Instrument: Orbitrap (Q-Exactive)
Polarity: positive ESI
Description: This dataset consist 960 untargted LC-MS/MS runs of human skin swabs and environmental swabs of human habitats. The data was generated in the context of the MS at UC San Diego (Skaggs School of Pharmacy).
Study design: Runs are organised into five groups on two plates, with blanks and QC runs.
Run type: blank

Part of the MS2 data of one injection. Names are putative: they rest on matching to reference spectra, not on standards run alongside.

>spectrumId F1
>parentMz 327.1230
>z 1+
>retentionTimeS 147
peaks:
123.0440/61 C7H7O2+
147.0438/74 C9H7O2+
163.0388/78 C9H7O3+
175.0388/433 C10H7O3+
205.0493/59 C11H9O4+
211.0751/1000 C14H11O2+
212.0784/183
223.0751/98 C15H11O2+
225.0907/667 C15H13O2+
226.0940/122
245.0957/64 C18H13O+ (loss of CH6O4)
249.0902/100 C17H13O2+ (loss of C2H6O3)
253.0856/109 C16H13O3+ (loss of C3H6O2)
263.1062/123 C18H15O2+ (loss of CH2O2 + H2O)
267.1010/77 C17H15O3+ (loss of C2H4O2)
273.0902/65 C19H13O2+ (loss of 3 H2O)
291.1007/114 C19H15O3+ (loss of 2 H2O)
309.1107/193
Annotation: Composition C19H19O5+; not identified further.

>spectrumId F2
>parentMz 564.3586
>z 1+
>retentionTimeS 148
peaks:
87.0445/101 C4H7O2+
89.0601/1000 C4H9O2+
90.0634/54
131.0702/40 C6H11O3+
133.0858/698 C6H13O3+
134.0891/54
175.0963/25 C8H15O4+
177.1119/208 C8H17O4+
178.1152/20
221.1379/38 C10H21O5+
547.3314/88 C24H51O13+ (loss of NH3)
548.3350/32
Annotation: dodecaethylene glycol, C24H50O13, [M+NH4]+, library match (level 2). SMILES C(COCCOCCOCCO)OCCOCCOCCOCCOCCOCCOCCOCCO

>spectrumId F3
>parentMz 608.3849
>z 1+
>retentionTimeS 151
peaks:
87.0445/128 C4H7O2+
89.0601/1000 C4H9O2+
90.0634/47
131.0703/49
133.0858/706 C6H13O3+
134.0892/51
175.0961/29
177.1119/207 C8H17O4+
221.1379/34 C10H21O5+
447.3455/23
591.3579/73
592.3613/28
Annotation: [M+NH4]+ of HO-PEG13-OH (C26H54O14); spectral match. OCCOCCOCCOCCOCCOCCOCCOCCOCCOCCOCCOCCOCCO

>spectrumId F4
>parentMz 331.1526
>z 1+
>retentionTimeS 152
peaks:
85.0652/142 C5H9O+
111.0806/124 C7H11O+
137.0596/644 C8H9O2+
149.0595/161 C9H9O2+
151.0751/1000 C9H11O2+
152.0785/110
157.0646/113 C11H9O+
163.0751/249 C10H11O2+
189.0907/362 C12H13O2+
195.0802/155 C14H11O+
209.1166/122 C12H17O3+
227.1063/373 C15H15O2+
253.0846/148
253.1211/177
255.1011/329 C16H15O3+ (loss of C3H8O2)
285.1115/214 C17H17O4+ (loss of C2H6O)
287.1272/381 C17H19O4+ (loss of C2H4O)
296.1863/160
Annotation: C19H23O5+; most likely C19H22O5 as [M+H]+. No structure assigned.

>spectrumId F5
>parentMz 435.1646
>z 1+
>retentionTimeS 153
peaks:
107.0493/159 C7H7O+
121.0285/226 C7H5O2+
167.0701/979 C9H11O3+
168.0734/112
173.0595/62 C11H9O2+
181.0493/1000 C9H9O4+
182.0528/125
187.0750/93 C12H11O2+
201.0545/79 C12H9O3+
205.0854/73 C12H13O3+
221.0802/112 C12H13O4+
233.0804/639 C13H13O4+
234.0839/109
235.0965/67 C13H15O4+
263.0910/106 C14H15O5+
387.1429/73 C21H23O7+ (loss of CH4O2)
417.1534/330 C22H25O8+ (loss of H2O)
418.1565/104
Annotation: C22H27O9+; most likely C22H26O9 as [M+H]+. No structure assigned. Likely class: Furanoid lignans.
Possible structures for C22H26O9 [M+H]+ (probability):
- Ciwujiatone, COc1cc(C(=O)C2COC(c3cc(OC)c(O)c(OC)c3)C2CO)cc(OC)c1O (45%)
- COc1cc(C2OCC3C2COC3(O)c2cc(OC)c(O)c(OC)c2)cc(OC)c1O (in silico) (3%)
- other (52%)

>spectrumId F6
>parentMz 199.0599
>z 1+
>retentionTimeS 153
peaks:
95.0494/219 C6H7O+
123.0440/180 C7H7O2+ (loss of C2H4O3)
125.0232/28 C6H5O3+ (loss of C3H6O2)
140.0465/1000 C7H8O3+•
140.1066/21
141.0498/93
155.0699/251 C8H11O3+ (loss of CO2)
156.0733/29
167.0336/23 C8H7O4+ (loss of CH4O)
181.0492/61 C9H9O4+ (loss of H2O)
199.0597/28 C9H11O5+ (precursor)
Annotation: C9H10O5, seen as [M+H]+. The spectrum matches Syringic acid, COc1cc(C(=O)O)cc(OC)c1O (MSI level 2).

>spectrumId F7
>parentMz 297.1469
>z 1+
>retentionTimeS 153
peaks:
99.0807/114 C6H11O+
107.0493/257 C7H7O+
131.0491/195 C9H7O+
132.0573/102 C9H8O+•
133.0647/538 C9H9O+
199.0752/177 C13H11O2+ (loss of C6H10O)
211.0751/364 C14H11O2+ (loss of C5H10O)
223.0753/281 C15H11O2+ (loss of C4H10O)
223.1108/173
225.0911/107 C15H13O2+ (loss of C4H8O)
233.0961/104 C17H13O+ (loss of C2H8O2)
237.0905/908 C16H13O2+ (loss of C3H8O)
238.0945/215
251.1096/127
251.1462/100
261.1269/391 C19H17O+ (loss of 2 H2O)
279.1373/1000 C19H19O2+ (loss of H2O)
280.1456/232 C19H20O2+•
Annotation: C19H21O3+; most likely C19H20O3 as [M+H]+. No structure assigned.

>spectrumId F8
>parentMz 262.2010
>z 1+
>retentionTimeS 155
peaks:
99.0443/109 C5H7O2+
109.1014/625 C8H13+
123.0805/194
125.0961/124
127.0753/96 C7H11O2+
127.1117/697 C8H15O+
133.1010/92 C10H13+
149.1323/83 C11H17+
151.1116/277 C10H15O+
169.1220/97 C10H17O2+ (loss of C3H11NO2)
173.1322/84 C13H17+ (loss of H11NO4)
189.1116/87 C9H17O4+ (loss of C4H11N)
191.1428/188 C13H19O+ (loss of H9NO3)
209.1533/663 C13H21O2+ (loss of 2 H2O + NH3)
210.1567/110
227.1307/89
227.1637/1000 C13H23O3+ (loss of H2O + NH3)
228.1671/182
Annotation: C13H28NO4+; most likely C13H24O4 as [M+NH4]+. No structure assigned.
Possible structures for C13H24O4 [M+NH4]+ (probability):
- CC(=O)CCC(O)C1(C)CCC(C(C)(C)O)O1 (11%)
- other (89%)

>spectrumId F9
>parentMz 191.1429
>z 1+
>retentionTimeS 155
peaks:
93.0702/129 C7H9+ (loss of C6H10O)
105.0701/298 C8H9+ (loss of C5H10O)
107.0857/220 C8H11+ (loss of C5H8O)
109.1014/135 C8H13+ (loss of C5H6O)
119.0856/193 C9H11+ (loss of C4H8O)
121.1012/130
131.0855/177 C10H11+ (loss of C3H8O)
133.0647/237 C9H9O+ (loss of C4H10)
133.1011/1000 C10H13+ (loss of C3H6O)
135.0803/242
137.0960/273 C9H13O+ (loss of C4H6)
145.1010/126 C11H13+ (loss of C2H6O)
147.1167/161 C11H15+ (loss of C2H4O)
149.1324/146 C11H17+ (loss of C2H2O)
161.0595/291
165.0909/133
173.1323/276 C13H17+ (loss of H2O)
191.1427/435 C13H19O+ (precursor)
Annotation: Formula only (level 4): ion C13H19O+; adduct uncertain. Co-elutes with F8, which gives this ion as a fragment: possibly formed in the source.

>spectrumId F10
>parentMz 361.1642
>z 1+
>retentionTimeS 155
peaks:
95.0494/38
131.0490/66 C9H7O+
137.0596/82 C8H9O2+
140.0466/38
151.0751/52 C9H11O2+
155.0702/48 C8H11O3+
161.0594/68 C10H9O2+
162.0672/169 C10H10O2+•
163.0751/125 C10H11O2+
165.0545/62 C9H9O3+
167.0700/279 C9H11O3+
181.0493/1000 C9H9O4+
181.0879/175
182.0527/114
189.0906/167 C12H13O2+
199.0596/46 C9H11O5+
285.1110/65
313.1061/85 C18H17O5+ (loss of C2H8O)
Annotation: C20H25O6+; most likely C20H24O6 as [M+H]+. No structure assigned.

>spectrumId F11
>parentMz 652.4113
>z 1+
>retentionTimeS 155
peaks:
87.0445/145 C4H7O2+
89.0601/1000 C4H9O2+
90.0634/42
107.0704/21
117.0910/21 C6H13O2+
131.0702/51 C6H11O3+
133.0858/677 C6H13O3+
134.0891/50
175.0964/29 C8H15O4+
177.1118/189 C8H17O4+
221.1378/29 C10H21O5+
447.3458/22
635.3843/50
Annotation: C28H58O15, [M+NH4]+: HO-PEG14-OH or an isomer (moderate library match). OCCOCCOCCOCCOCCOCCOCCOCCOCCOCCOCCOCCOCCOCCO

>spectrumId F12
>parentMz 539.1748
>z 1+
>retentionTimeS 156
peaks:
81.0340/30
125.0597/48 C7H9O2+
140.0465/29
151.0389/57 C8H7O3+
155.0701/42 C8H11O3+
163.0752/20
179.0701/37
181.0493/1000 C9H9O4+
182.0526/115
189.0909/30
197.0805/132 C10H13O4+
199.0599/63 C9H11O5+
219.1012/229 C13H15O3+
267.1565/35
325.0913/61 C15H17O8+
343.1020/26
Annotation: C25H31O13+; most likely C25H30O13 as [M+H]+. No structure assigned.
Possible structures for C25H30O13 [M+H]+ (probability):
- COc1cc(C(=O)CCO)ccc1OC1OC(COC(=O)c2cc(OC)c(O)c(OC)c2)C(O)C(O)C1O (in silico) (9%)
- COc1cc(C(=O)CCOC2OC(COC(=O)c3cc(OC)c(O)c(OC)c3)C(O)C(O)C2O)ccc1O (in silico) (3%)
- other (88%)

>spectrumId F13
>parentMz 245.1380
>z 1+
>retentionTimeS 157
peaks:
79.0547/77 C6H7+
81.0703/97 C6H9+
83.0860/220 C6H11+
93.0702/54 C7H9+
97.1014/791 C7H13+
98.1048/71
107.0857/226 C8H11+
109.1013/58 C8H13+
125.0960/1000
126.0994/116
135.0802/98
143.1064/79 C8H15O2+
153.0907/83 C9H13O2+ (loss of C3H8O3)
171.1012/182 C9H15O3+ (loss of C3H6O2)
189.1118/927 C9H17O4+ (loss of C3H4O)
190.1151/108
227.1267/220
245.1377/803 C12H21O5+ (precursor)
Annotation: Composition C12H21O5+; not identified further. May be an in-source fragment.

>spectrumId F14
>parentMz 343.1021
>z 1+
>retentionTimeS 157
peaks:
81.0339/74 C5H5O+
85.0288/38
97.0287/24
109.0286/45 C6H5O2+
133.0647/39
137.0595/183 C8H9O2+
140.0465/58
155.0699/56 C8H11O3+
163.0750/92 C10H11O2+
171.0650/26
181.0492/1000 C9H9O4+
182.0526/115
199.0596/43 C9H11O5+
325.0911/83 C15H17O8+ (loss of H2O)
Annotation: Composition C15H19O9+; not identified further.

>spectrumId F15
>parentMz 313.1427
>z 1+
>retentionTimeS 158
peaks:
81.0340/81 C5H5O+
111.0443/100 C6H7O2+
125.0597/79 C7H9O2+
151.0388/1000 C8H7O3+
152.0421/103
209.1166/214 C12H17O3+
211.0752/268 C14H11O2+
225.0909/80 C15H13O2+ (loss of C4H8O2)
231.1167/87 C18H15+ (loss of CH6O4)
237.0905/309 C16H13O2+ (loss of C3H8O2)
249.0941/196
249.1304/105
251.1060/78 C17H15O2+ (loss of C2H6O2)
259.1111/216 C19H15O+ (loss of 3 H2O)
277.1216/430 C19H17O2+ (loss of 2 H2O)
278.1246/122
295.0810/82
295.1371/101
Annotation: Composition C19H21O4+; not identified further.

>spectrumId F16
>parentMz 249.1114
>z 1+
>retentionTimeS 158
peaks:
93.0703/90 C7H9+
99.0444/75 C5H7O2+
109.0650/128 C7H9O+
123.0805/91
131.0854/100 C10H11+
133.1011/119 C10H13+
135.0802/71
143.0717/69
145.1011/80 C11H13+
159.0802/162 C11H11O+ (loss of C3H6O3)
161.0827/72
161.0978/69
173.0959/88 C12H13O+ (loss of C2H4O3)
187.0750/146 C12H11O2+ (loss of C2H6O2)
189.0909/100 C12H13O2+ (loss of C2H4O2)
191.1063/117 C12H15O2+ (loss of C2H2O2)
233.1168/96
249.1111/1000 C14H17O4+ (precursor)
Annotation: Composition C14H17O4+; not identified further.

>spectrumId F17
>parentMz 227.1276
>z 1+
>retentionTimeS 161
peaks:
76.0398/96
79.0547/69 C6H7+
81.0704/85 C6H9+
83.0860/73 C6H11+
93.0702/76 C7H9+
97.1015/292 C7H13+
107.0857/158 C8H11+
109.1014/199 C8H13+
123.0805/79
125.0961/494
135.0803/68
135.1167/77 C10H15+ (loss of C2H4O4)
151.1116/84 C10H15O+ (loss of C2H4O3)
168.1379/134
171.1012/63 C9H15O3+ (loss of C3H4O)
189.1119/246 C9H17O4+ (loss of C3H2)
209.1533/78
227.1274/1000 C12H19O4+ (precursor)
Annotation: Composition C12H19O4+; not identified further.

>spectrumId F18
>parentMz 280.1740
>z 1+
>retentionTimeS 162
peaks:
81.0704/52 C6H9+
83.0860/73 C6H11+
93.0702/63 C7H9+
95.0859/50 C7H11+
97.1015/284 C7H13+
99.0444/79 C5H7O2+
107.0857/119 C8H11+
125.0961/500
126.0994/57
135.0803/67
153.0908/60 C9H13O2+
171.1013/159 C9H15O3+
189.1118/639 C9H17O4+ (loss of C3H9NO2)
190.1150/72
227.1273/1000 C12H19O4+ (loss of 2 H2O + NH3)
228.1307/168
245.1378/828 C12H21O5+ (loss of H2O + NH3)
246.1411/144
Annotation: C12H26NO6+; most likely C12H22O6 as [M+NH4]+. No structure assigned.

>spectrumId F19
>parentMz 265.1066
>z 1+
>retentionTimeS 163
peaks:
99.0443/54 C5H7O2+
117.0700/126 C9H9+
145.0646/451 C10H9O+
146.0679/56
155.0601/29
173.0594/1000 C11H9O2+ (loss of C3H8O3)
174.0628/146
187.0750/38
190.0621/251 C11H10O3+•
191.0661/39
203.0699/167 C12H11O3+ (loss of C2H6O2)
205.0856/796 C12H13O3+ (loss of C2H4O2)
206.0889/133
209.1168/97 C12H17O3+ (loss of C2O2)
217.0856/545 C13H13O3+ (loss of CH4O2)
218.0889/92
235.0959/71 C13H15O4+ (loss of CH2O)
249.1478/36
Annotation: Composition C14H17O5+; not identified further.

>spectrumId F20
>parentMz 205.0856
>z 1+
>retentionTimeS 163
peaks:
115.0544/135 C9H7+ (loss of C3H6O3)
117.0700/404 C9H9+ (loss of C3H4O3)
118.0733/47
119.0856/29 C9H11+ (loss of C3H2O3)
145.0647/1000 C10H9O+ (loss of C2H4O2)
145.1009/32
146.0680/129
147.0802/28 C10H11O+ (loss of C2H2O2)
149.0959/125
155.0601/120
161.0595/73 C10H9O2+ (loss of C2H4O)
161.0959/30
163.1114/38
173.0595/861 C11H9O2+ (loss of CH4O)
174.0629/128
190.0621/203 C11H10O3+•
191.0657/33
205.0856/222 C12H13O3+ (precursor)
Annotation: Level 3: related to the [M+H-H2O]+ ion of Sinapyl alcohol, COc1cc(C=CCO)cc(OC)c1O, with +C (+12.0000 Da). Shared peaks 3, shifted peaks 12. That gives C12H13O3+. The formula is firmer than the structure. Co-elutes with F19, which gives this ion as a fragment: possibly formed in the source.

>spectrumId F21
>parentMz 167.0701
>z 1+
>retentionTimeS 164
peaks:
79.0547/94 C6H7+ (loss of C3H4O3)
81.0704/100 C6H9+ (loss of C3H2O3)
84.9601/107
85.0652/461 C5H9O+ (loss of C4H2O2)
91.0546/47 C7H7+ (loss of C2H4O3)
93.0702/82 C7H9+ (loss of C2H2O3)
95.0858/73 C7H11+ (loss of C2O3)
105.0337/94 C7H5O+ (loss of C2H6O2)
107.0494/53 C7H7O+ (loss of C2H4O2)
107.0857/239
109.0650/255 C7H9O+ (loss of C2H2O2)
121.1012/116
123.0442/72 C7H7O2+ (loss of C2H4O)
123.0804/132
125.0960/142
131.0854/84
149.0959/127
167.0700/1000 C9H11O3+ (precursor)
Annotation: Composition C9H11O3+; not identified further.

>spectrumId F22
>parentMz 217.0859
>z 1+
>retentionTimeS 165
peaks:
95.0858/64
105.0700/39 C8H9+
131.0854/50 C10H11+ (loss of C3H2O3)
152.0786/39
155.0721/43
156.0567/247 C11H8O+•
157.0623/42
157.1009/55
159.0803/63 C11H11O+ (loss of C2H2O2)
159.1165/111
173.0828/39
174.0677/54 C11H10O2+•
181.1337/39
184.0516/55 C12H8O2+•
189.0908/98 C12H13O2+ (loss of CO)
201.0910/42
202.0621/151 C12H10O3+•
217.0858/1000 C13H13O3+ (precursor)
Annotation: Composition C13H13O3+; not identified further.

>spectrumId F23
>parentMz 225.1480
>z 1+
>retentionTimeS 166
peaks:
91.0546/128 C7H7+
99.0443/291 C5H7O2+
107.0857/117 C8H11+
109.1013/108 C8H13+
119.0856/263 C9H11+
133.1010/157 C10H13+ (loss of C3H8O3)
137.0959/272 C9H13O+ (loss of C4H8O2)
147.0802/105 C10H11O+ (loss of C3H10O2)
149.0959/231 C10H13O+ (loss of C3H8O2)
161.0958/384 C11H13O+ (loss of C2H8O2)
167.1064/115 C10H15O2+ (loss of C3H6O)
179.1063/194 C11H15O2+ (loss of C2H6O)
189.0906/128
189.1270/136 C13H17O+ (loss of 2 H2O)
207.1019/260
207.1376/1000 C13H19O2+ (loss of H2O)
208.1415/170
225.1476/113 C13H21O3+ (precursor)
Annotation: Composition C13H21O3+; not identified further.

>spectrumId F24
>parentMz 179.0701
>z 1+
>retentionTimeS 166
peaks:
79.0547/44 C6H7+
91.0546/194 C7H7+ (loss of C3H4O3)
95.0494/68 C6H7O+ (loss of C4H4O2)
105.0701/181 C8H9+ (loss of C2H2O3)
119.0492/306 C8H7O+ (loss of C2H4O2)
119.0856/182
121.1012/40
123.0441/44 C7H7O2+ (loss of C3H4O)
133.0647/205 C9H9O+ (loss of CH2O2)
133.1010/104
137.0598/40 C8H9O2+ (loss of C2H2O)
146.0359/44
147.0438/1000 C9H7O2+ (loss of CH4O)
148.0471/122
161.0594/599 C10H9O2+ (loss of H2O)
161.0957/146
162.0629/83
179.0700/680 C10H11O3+ (precursor)
Annotation: Level 3: C10H10O3 | [M+H]+ | Coniferyl aldehyde or isomer | COc1cc(C=CC=O)ccc1O

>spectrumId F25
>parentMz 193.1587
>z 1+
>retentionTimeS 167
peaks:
93.0702/226 C7H9+
95.0859/365 C7H11+ (loss of C6H10O)
99.0444/189
105.0702/345 C8H9+ (loss of C5H12O)
107.0857/428 C8H11+ (loss of C5H10O)
109.0649/186 C7H9O+ (loss of C6H12)
109.1014/446 C8H13+ (loss of C5H8O)
119.0856/555 C9H11+ (loss of C4H10O)
121.1012/252
123.0805/206
133.0648/248
133.1011/472 C10H13+ (loss of C3H8O)
135.0804/260
135.1167/1000 C10H15+ (loss of C3H6O)
137.0960/304 C9H13O+ (loss of C4H8)
161.0595/314
175.1479/412 C13H19+ (loss of H2O)
193.1585/681 C13H21O+ (precursor)
Annotation: Composition C13H21O+; not identified further.

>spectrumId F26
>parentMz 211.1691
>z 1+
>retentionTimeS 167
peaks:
81.0703/146 C6H9+
95.0858/312 C7H11+
107.0857/214 C8H11+
109.0650/137 C7H9O+
109.1013/1000 C8H13+
110.1046/109
119.0856/276
121.1012/141
123.0804/145
133.1011/240 C10H13+ (loss of C3H10O2)
135.1167/910 C10H15+ (loss of C3H8O2)
136.1200/108
137.0959/213 C9H13O+ (loss of C4H10O)
151.1116/123 C10H15O+ (loss of C3H8O)
151.1479/158 C11H19+ (loss of C2H4O2)
167.0700/199
175.1478/306 C13H19+ (loss of 2 H2O)
193.1584/264 C13H21O+ (loss of H2O)
Annotation: Composition C13H23O2+; not identified further.

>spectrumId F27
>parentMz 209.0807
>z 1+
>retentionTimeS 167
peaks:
93.0702/134 C7H9+
95.0859/114 C7H11+
103.0545/181 C8H7+
109.1013/334 C8H13+ (loss of C3O4)
119.0856/116 C9H11+ (loss of C2H2O4)
121.0648/310 C8H9O+ (loss of C3H4O3)
131.0490/175 C9H7O+ (loss of C2H6O3)
133.1010/182
135.1167/287
137.0959/116 C9H13O+ (loss of C2O3)
145.0282/350 C9H5O2+ (loss of C2H8O2)
149.0595/481 C9H9O2+ (loss of C2H4O2)
153.0543/143 C8H9O3+ (loss of C3H4O)
177.0544/1000 C10H9O3+ (loss of CH4O)
178.0577/139
181.0855/134 C10H13O3+ (loss of CO)
191.0699/516 C11H11O3+ (loss of H2O)
209.0805/785 C11H13O4+ (precursor)
Annotation: Composition C11H13O4+; not identified further.

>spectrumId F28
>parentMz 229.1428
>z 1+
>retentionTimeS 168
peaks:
81.0704/96 C6H9+
83.0860/69 C6H11+
85.0652/47 C5H9O+
91.0545/41 C7H7+
93.0703/52 C7H9+
95.0858/72 C7H11+
97.1015/47 C7H13+
107.0857/50 C8H11+
109.1014/1000 C8H13+
110.1047/114
111.0807/56 C7H11O+
119.0857/87 C9H11+
125.0961/72
137.0959/60 C9H13O+ (loss of C3H8O3)
155.1064/125 C9H15O2+ (loss of C3H6O2)
173.1171/321 C9H17O3+ (loss of C3H4O)
213.1277/49
229.1422/717 C12H21O4+ (precursor)
Annotation: C12H21O4+; most likely C12H20O4 as [M+H]+. No structure assigned.

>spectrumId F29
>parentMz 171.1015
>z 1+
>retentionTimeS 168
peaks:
79.0547/179 C6H7+ (loss of C3H8O3)
81.0704/176 C6H9+ (loss of C3H6O3)
83.0496/58 C5H7O+ (loss of C4H8O2)
83.0860/542 C6H11+ (loss of C3H4O3)
84.0892/44
93.0702/51 C7H9+ (loss of C2H6O3)
95.0858/24
97.1015/1000 C7H13+ (loss of C2H2O3)
98.1047/98
101.0963/29
107.0857/249 C8H11+ (loss of CH2O2 + H2O)
108.0890/29
109.1012/30
111.0806/30
125.0961/322
126.0994/39
135.0803/34
155.1064/26
Annotation: Composition C9H15O3+; not identified further.
